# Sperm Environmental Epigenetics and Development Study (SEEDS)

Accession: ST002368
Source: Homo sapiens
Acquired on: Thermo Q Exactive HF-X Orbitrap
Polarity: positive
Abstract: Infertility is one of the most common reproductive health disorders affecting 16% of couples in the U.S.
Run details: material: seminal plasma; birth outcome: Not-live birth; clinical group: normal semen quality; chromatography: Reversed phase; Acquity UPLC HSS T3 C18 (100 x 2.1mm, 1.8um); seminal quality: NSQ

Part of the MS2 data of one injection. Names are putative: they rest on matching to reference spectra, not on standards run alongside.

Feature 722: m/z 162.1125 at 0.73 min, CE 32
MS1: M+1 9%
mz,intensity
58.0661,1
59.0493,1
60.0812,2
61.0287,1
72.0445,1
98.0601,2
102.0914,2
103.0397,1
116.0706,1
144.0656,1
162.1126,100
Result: The ion is C7H16NO3+.
Annotated peaks: m/z 162.1126 precursor | m/z 116.0706 C5H10NO2+ loss of C2H6O | m/z 103.0397 C4H7O3+ loss of C3H9N | m/z 102.0914 C5H12NO+ loss of C2H4O2 | m/z 98.0601 C5H8NO+ loss of C2H8O2 | m/z 72.0445 C3H6NO+ loss of C4H10O2 | m/z 61.0287 C2H5O2+ | m/z 60.0812 C3H10N+ | m/z 59.0493 C3H7O+ | m/z 58.0661 C3H8N+

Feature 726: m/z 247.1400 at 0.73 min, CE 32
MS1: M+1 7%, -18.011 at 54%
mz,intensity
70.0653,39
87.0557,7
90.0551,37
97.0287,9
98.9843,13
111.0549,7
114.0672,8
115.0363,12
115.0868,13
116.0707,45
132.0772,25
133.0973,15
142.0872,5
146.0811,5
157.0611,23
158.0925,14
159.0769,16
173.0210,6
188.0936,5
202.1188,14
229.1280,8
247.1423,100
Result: No annotation.

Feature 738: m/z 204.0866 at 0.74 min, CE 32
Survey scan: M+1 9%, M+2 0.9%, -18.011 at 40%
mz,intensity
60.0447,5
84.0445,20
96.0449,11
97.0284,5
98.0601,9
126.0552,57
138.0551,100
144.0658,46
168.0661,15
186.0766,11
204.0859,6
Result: The ion is C8H14NO5+. Class: Organooxygen compounds.
Annotated peaks: m/z 204.0859 precursor | m/z 186.0766 C8H12NO4+ loss of H2O | m/z 168.0661 C8H10NO3+ loss of 2 H2O | m/z 144.0658 C6H10NO3+ loss of C2H4O2 | m/z 138.0551 C7H8NO2+ loss of CH6O3 | m/z 126.0552 C6H8NO2+ loss of C2H6O3 | m/z 98.0601 C5H8NO+ | m/z 97.0284 C5H5O2+ | m/z 96.0449 C5H6NO+ | m/z 84.0445 C4H6NO+ | m/z 60.0447 C2H6NO+

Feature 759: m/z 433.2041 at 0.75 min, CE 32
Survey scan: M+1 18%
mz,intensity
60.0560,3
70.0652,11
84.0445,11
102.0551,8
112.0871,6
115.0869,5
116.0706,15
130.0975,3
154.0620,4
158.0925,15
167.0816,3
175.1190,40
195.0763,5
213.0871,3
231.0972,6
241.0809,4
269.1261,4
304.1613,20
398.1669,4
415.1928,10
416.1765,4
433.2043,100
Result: Likely formula C16H28N6O8 ([M+H]+, ion C16H29N6O8+). Class: Polypeptides.
Structure candidates for C16H28N6O8 [M+H]+, most likely first: glutamylglutamylarginine, NC(N)=NCCCC(NC(=O)C(CCC(=O)O)NC(=O)C(N)CCC(=O)O)C(=O)O: 43% | something else: 57%
Annotated peaks: m/z 433.2043 precursor | m/z 416.1765 C16H26N5O8+ loss of NH3 | m/z 415.1928 C16H27N6O7+ loss of H2O | m/z 398.1669 C16H24N5O7+ loss of H2O + NH3 | m/z 304.1613 C11H22N5O5+ | m/z 231.0972 C9H15N2O5+ | m/z 213.0871 C9H13N2O4+ | m/z 195.0763 C9H11N2O3+ | m/z 175.1190 C6H15N4O2+ | m/z 167.0816 C8H11N2O2+ | m/z 158.0925 C6H12N3O2+ | m/z 154.0620 C6H8N3O2+ | m/z 130.0975 C5H12N3O+ | m/z 116.0706 C5H10NO2+ | m/z 115.0869 C5H11N2O+ | m/z 112.0871 C5H10N3+ | m/z 102.0551 C4H8NO2+ | m/z 84.0445 C4H6NO+ | m/z 70.0652 C4H8N+

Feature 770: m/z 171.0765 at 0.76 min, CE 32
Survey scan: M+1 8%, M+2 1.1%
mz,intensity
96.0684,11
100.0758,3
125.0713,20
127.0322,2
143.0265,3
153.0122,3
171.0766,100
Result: The ion is C7H11N2O3+. Class: Azoles. Possibly formed in the source.
Annotated peaks: m/z 171.0766 precursor | m/z 125.0713 C6H9N2O+ loss of CH2O2 | m/z 100.0758 C5H10NO+ loss of C2HNO2

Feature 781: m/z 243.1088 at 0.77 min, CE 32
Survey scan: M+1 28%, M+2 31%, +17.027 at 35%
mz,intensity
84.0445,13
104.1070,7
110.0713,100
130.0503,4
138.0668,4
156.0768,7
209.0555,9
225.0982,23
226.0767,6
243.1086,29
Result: [M+H]+ of C9H14N4O4. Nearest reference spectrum Histidylserine, NC(Cc1c[nH]cn1)C(=O)NC(CO)C(=O)O; the fit is partial, so an isomer is as likely.
Annotated peaks: m/z 243.1086 precursor | m/z 225.0982 C9H13N4O3+ loss of H2O | m/z 156.0768 C6H10N3O2+ loss of C3H5NO2 | m/z 138.0668 C6H8N3O+ | m/z 110.0713 C5H8N3+

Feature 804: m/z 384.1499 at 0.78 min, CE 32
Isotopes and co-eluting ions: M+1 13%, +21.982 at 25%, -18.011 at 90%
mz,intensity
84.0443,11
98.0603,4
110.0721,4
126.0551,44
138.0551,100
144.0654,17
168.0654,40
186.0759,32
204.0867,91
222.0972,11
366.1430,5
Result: Gal.beta.1-4GlcNAc, CC(=O)NC1C(O)OC(CO)C(OC2OC(CO)C(O)C(O)C2O)C1O or a close isomer (C14H25NO11, [M+H]+). Class: Organooxygen compounds.
Structure candidates for C14H25NO11 [M+H]+, most likely first: Gal.beta.1-4GlcNAc, CC(=O)NC1C(O)OC(CO)C(OC2OC(CO)C(O)C(O)C2O)C1O: 28% | Glycan Lacto-N-biose, CC(=O)NC1C(O)OC(CO)C(O)C1OC1OC(CO)C(O)C(O)C1O: 14% | beta-Galp-(1->6)-GlcNAcp, CC(=O)NC1C(O)OC(COC2OC(CO)C(O)C(O)C2O)C(O)C1O: 7% | beta-GalpNAc-(1->2)-Galp, CC(=O)NC1C(OC2C(O)OC(CO)C(O)C2O)OC(CO)C(O)C1O: 3% | something else: 48%
Annotated peaks: m/z 222.0972 C8H16NO6+ | m/z 204.0867 C8H14NO5+ | m/z 186.0759 C8H12NO4+ | m/z 168.0654 C8H10NO3+ | m/z 144.0654 C6H10NO3+ | m/z 138.0551 C7H8NO2+ | m/z 126.0551 C6H8NO2+ | m/z 98.0603 C5H8NO+ | m/z 84.0443 C4H6NO+

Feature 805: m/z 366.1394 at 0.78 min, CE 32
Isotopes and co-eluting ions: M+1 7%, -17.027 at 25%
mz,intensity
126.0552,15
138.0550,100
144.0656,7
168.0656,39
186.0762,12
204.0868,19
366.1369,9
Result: The ion is C14H24NO10+. Class: Organooxygen compounds.
Annotated peaks: m/z 366.1369 precursor | m/z 204.0868 C8H14NO5+ | m/z 186.0762 C8H12NO4+ | m/z 168.0656 C8H10NO3+ | m/z 144.0656 C6H10NO3+ | m/z 138.0550 C7H8NO2+ | m/z 126.0552 C6H8NO2+

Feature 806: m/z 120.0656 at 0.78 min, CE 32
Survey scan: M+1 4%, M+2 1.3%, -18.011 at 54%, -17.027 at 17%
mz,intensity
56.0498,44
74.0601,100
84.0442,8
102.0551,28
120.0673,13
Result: The ion is C4H10NO3+.
Annotated peaks: m/z 102.0551 C4H8NO2+ loss of H2O | m/z 84.0442 C4H6NO+ loss of 2 H2O | m/z 74.0601 C3H8NO+ loss of CH2O2 | m/z 56.0498 C3H6N+ loss of CH2O2 + H2O

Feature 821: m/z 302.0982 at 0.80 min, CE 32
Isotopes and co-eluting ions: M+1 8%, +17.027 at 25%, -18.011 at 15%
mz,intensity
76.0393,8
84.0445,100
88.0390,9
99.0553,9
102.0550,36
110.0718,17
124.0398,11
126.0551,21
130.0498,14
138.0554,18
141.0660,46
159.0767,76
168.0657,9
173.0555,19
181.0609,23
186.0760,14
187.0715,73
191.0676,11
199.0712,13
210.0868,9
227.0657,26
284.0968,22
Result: The ion is C11H16N3O7+.
Annotated peaks: m/z 227.0657 C9H11N2O5+ loss of C2H5NO2 | m/z 210.0868 C9H12N3O3+ loss of C2H4O4 | m/z 199.0712 C8H11N2O4+ | m/z 187.0715 C7H11N2O4+ | m/z 186.0760 C8H12NO4+ | m/z 181.0609 C8H9N2O3+ | m/z 173.0555 C6H9N2O4+ | m/z 168.0657 C8H10NO3+ | m/z 159.0767 C6H11N2O3+ | m/z 141.0660 C6H9N2O2+ | m/z 138.0554 C7H8NO2+ | m/z 130.0498 C5H8NO3+ | m/z 126.0551 C6H8NO2+ | m/z 124.0398 C6H6NO2+ | m/z 110.0718 C5H8N3+ | m/z 102.0550 C4H8NO2+ | m/z 99.0553 C4H7N2O+ | m/z 88.0390 C3H6NO2+ | m/z 84.0445 C4H6NO+ | m/z 76.0393 C2H6NO2+

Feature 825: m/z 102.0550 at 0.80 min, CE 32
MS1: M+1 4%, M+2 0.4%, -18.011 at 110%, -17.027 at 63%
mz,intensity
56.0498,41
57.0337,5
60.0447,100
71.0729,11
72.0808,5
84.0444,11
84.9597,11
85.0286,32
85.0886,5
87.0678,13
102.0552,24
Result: The ion is C4H8NO2+.
Annotated peaks: m/z 102.0552 precursor | m/z 85.0286 C4H5O2+ loss of NH3 | m/z 84.0444 C4H6NO+ loss of H2O | m/z 60.0447 C2H6NO+ loss of C2H2O | m/z 57.0337 C3H5O+ loss of CH3NO | m/z 56.0498 C3H6N+ loss of CH2O2

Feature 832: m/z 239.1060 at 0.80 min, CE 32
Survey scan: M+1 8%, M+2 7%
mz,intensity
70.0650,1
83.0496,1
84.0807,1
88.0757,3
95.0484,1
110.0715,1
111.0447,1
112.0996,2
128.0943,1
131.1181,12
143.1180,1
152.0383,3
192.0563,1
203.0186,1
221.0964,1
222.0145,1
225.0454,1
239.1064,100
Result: Formula C8H18N2O4S, ion [M+H]+. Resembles 4-(2-Hydroxyethyl)-1-piperazineethanesulfonic acid (O=S(=O)([O-])CCN1CC[NH+](CCO)CC1) but not peak for peak; possibly an isomer.
Annotated peaks: m/z 239.1064 precursor | m/z 221.0964 C8H17N2O3S+ loss of H2O | m/z 152.0383 C4H10NO3S+ loss of C4H9NO | m/z 143.1180 C7H15N2O+ loss of CH4O3S | m/z 131.1181 C6H15N2O+ | m/z 88.0757 C4H10NO+ | m/z 84.0807 C5H10N+ | m/z 70.0650 C4H8N+

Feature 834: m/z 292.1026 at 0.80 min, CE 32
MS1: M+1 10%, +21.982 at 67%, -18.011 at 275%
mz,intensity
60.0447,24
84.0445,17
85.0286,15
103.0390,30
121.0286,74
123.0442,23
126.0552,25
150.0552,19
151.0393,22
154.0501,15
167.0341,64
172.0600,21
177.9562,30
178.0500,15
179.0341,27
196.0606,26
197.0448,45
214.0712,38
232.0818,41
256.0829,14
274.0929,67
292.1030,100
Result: The ion is C11H18NO8+.
Annotated peaks: m/z 292.1030 precursor | m/z 274.0929 C11H16NO7+ loss of H2O | m/z 232.0818 C9H14NO6+ loss of C2H4O2 | m/z 214.0712 C9H12NO5+ loss of C2H6O3 | m/z 197.0448 C9H9O5+ loss of C2H9NO3 | m/z 196.0606 C9H10NO4+ loss of C2H8O4 | m/z 179.0341 C9H7O4+ | m/z 178.0500 C9H8NO3+ | m/z 172.0600 C7H10NO4+ | m/z 167.0341 C8H7O4+ | m/z 154.0501 C7H8NO3+ | m/z 151.0393 C8H7O3+ | m/z 150.0552 C8H8NO2+ | m/z 126.0552 C6H8NO2+ | m/z 123.0442 C7H7O2+ | m/z 121.0286 C7H5O2+ | m/z 103.0390 C4H7O3+ | m/z 85.0286 C4H5O2+ | m/z 84.0445 C4H6NO+ | m/z 60.0447 C2H6NO+

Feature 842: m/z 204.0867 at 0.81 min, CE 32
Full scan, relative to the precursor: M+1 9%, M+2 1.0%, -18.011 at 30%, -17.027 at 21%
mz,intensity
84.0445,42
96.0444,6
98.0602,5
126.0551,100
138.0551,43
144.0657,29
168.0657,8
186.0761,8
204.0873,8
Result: The ion is C8H14NO5+.
Annotated peaks: m/z 204.0873 precursor | m/z 186.0761 C8H12NO4+ loss of H2O | m/z 168.0657 C8H10NO3+ loss of 2 H2O | m/z 144.0657 C6H10NO3+ loss of C2H4O2 | m/z 138.0551 C7H8NO2+ loss of CH6O3 | m/z 126.0551 C6H8NO2+ loss of C2H6O3 | m/z 98.0602 C5H8NO+ | m/z 96.0444 C5H6NO+ | m/z 84.0445 C4H6NO+

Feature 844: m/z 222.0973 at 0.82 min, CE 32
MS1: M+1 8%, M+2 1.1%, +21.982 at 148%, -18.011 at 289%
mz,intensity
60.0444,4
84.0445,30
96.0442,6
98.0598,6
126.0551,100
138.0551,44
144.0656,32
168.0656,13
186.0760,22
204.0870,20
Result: N-acetylglucosamine, C8H15NO6, [M+H]+, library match (level 2). SMILES CC(O)=NC1C(O)OC(CO)C(O)C1O Could also be N-Acetyl-D-Mannosamine (CC(O)=NC(C=O)C(O)C(O)C(O)CO). Compound class: Organooxygen compounds.
Annotated peaks: m/z 204.0870 C8H14NO5+ loss of H2O | m/z 186.0760 C8H12NO4+ loss of 2 H2O | m/z 168.0656 C8H10NO3+ loss of 3 H2O | m/z 144.0656 C6H10NO3+ loss of C2H6O3 | m/z 138.0551 C7H8NO2+ loss of CH8O4 | m/z 126.0551 C6H8NO2+ loss of C2H8O4 | m/z 98.0598 C5H8NO+ | m/z 96.0442 C5H6NO+ | m/z 84.0445 C4H6NO+ | m/z 60.0444 C2H6NO+

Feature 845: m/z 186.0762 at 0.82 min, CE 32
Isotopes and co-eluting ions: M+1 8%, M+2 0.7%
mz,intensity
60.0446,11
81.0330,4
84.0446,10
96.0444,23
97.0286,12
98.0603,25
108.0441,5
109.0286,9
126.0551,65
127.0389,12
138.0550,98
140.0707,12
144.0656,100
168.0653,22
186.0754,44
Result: The ion is C8H12NO4+. Possibly formed in the source.
Annotated peaks: m/z 186.0754 precursor | m/z 168.0653 C8H10NO3+ loss of H2O | m/z 144.0656 C6H10NO3+ loss of C2H2O | m/z 140.0707 C7H10NO2+ loss of CH2O2 | m/z 138.0550 C7H8NO2+ loss of CH4O2 | m/z 127.0389 C6H7O3+ loss of C2H5NO | m/z 126.0551 C6H8NO2+ loss of C2H4O2 | m/z 109.0286 C6H5O2+ loss of C2H7NO2 | m/z 108.0441 C6H6NO+ loss of C2H6O3 | m/z 98.0603 C5H8NO+ loss of C3H4O3 | m/z 97.0286 C5H5O2+ loss of C3H7NO2 | m/z 96.0444 C5H6NO+ loss of C3H6O3 | m/z 84.0446 C4H6NO+ | m/z 81.0330 C5H5O+ | m/z 60.0446 C2H6NO+

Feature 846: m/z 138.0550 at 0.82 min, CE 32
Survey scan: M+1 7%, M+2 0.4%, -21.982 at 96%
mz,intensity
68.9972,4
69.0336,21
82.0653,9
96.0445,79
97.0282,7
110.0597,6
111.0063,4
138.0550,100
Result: The ion is C7H8NO2+. Possibly formed in the source.
Annotated peaks: m/z 138.0550 precursor | m/z 110.0597 C6H8NO+ loss of CO | m/z 97.0282 C5H5O2+ loss of C2H3N | m/z 96.0445 C5H6NO+ loss of C2H2O | m/z 82.0653 C5H8N+ loss of C2O2 | m/z 69.0336 C4H5O+ loss of C3H3NO | m/z 68.9972 C3HO2+ loss of C4H7N

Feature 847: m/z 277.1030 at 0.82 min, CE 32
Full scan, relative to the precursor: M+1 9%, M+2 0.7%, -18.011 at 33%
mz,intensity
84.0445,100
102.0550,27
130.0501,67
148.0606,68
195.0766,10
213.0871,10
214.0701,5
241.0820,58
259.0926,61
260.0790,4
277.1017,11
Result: Likely formula C10H16N2O7 ([M+H]+, ion C10H17N2O7+).
Structure candidates for C10H16N2O7 [M+H]+, most likely first: Glu-glu, NC(CCC(=O)O)C(=O)NC(CCC(=O)O)C(=O)O: 19% | .gamma.-Glutamyl-L-glutamic Acid, NC(CCC(=O)NC(CCC(=O)O)C(=O)O)C(=O)O: 4% | something else: 77%
Annotated peaks: m/z 277.1017 precursor | m/z 259.0926 C10H15N2O6+ loss of H2O | m/z 241.0820 C10H13N2O5+ loss of 2 H2O | m/z 213.0871 C9H13N2O4+ loss of CH2O2 + H2O | m/z 195.0766 C9H11N2O3+ loss of CH6O4 | m/z 148.0606 C5H10NO4+ | m/z 130.0501 C5H8NO3+ | m/z 102.0550 C4H8NO2+ | m/z 84.0445 C4H6NO+

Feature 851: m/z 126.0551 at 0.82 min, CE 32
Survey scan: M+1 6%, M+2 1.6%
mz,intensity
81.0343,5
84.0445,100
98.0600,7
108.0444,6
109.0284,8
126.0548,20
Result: The ion is C6H8NO2+. Possibly formed in the source.
Annotated peaks: m/z 126.0548 precursor | m/z 109.0284 C6H5O2+ loss of NH3 | m/z 108.0444 C6H6NO+ loss of H2O | m/z 98.0600 C5H8NO+ loss of CO | m/z 84.0445 C4H6NO+ loss of C2H2O | m/z 81.0343 C5H5O+ loss of CH3NO

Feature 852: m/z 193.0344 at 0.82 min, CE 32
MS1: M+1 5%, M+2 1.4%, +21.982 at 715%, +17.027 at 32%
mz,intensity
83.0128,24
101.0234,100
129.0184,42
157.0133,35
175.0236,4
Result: Likely formula C6H8O7 ([M+H]+, ion C6H9O7+). Class: Carboxylic acids and derivatives.
Structure candidates for C6H8O7 [M+H]+, most likely first: 3-hydroxypropane-1,1,3-tricarboxylic acid, O=C(O)C(O)CC(C(=O)O)C(=O)O: 12% | Isocitric acid, O=C(O)CC(C(=O)O)C(O)C(=O)O: 12% | 2-(formyloxymethyl)-3-hydroxybutanedioic acid, O=COCC(C(=O)O)C(O)C(=O)O: 7% | Citric acid, O=C(O)CC(O)(CC(=O)O)C(=O)O: 7% | 5-dehydro-4-deoxy-glucaric acid, O=C(O)C(=O)CC(O)C(O)C(=O)O: 6% | something else: 56%
Annotated peaks: m/z 175.0236 C6H7O6+ loss of H2O | m/z 157.0133 C6H5O5+ loss of 2 H2O | m/z 129.0184 C5H5O4+ loss of CH2O2 + H2O | m/z 101.0234 C4H5O3+ loss of C2H4O4 | m/z 83.0128 C4H3O2+
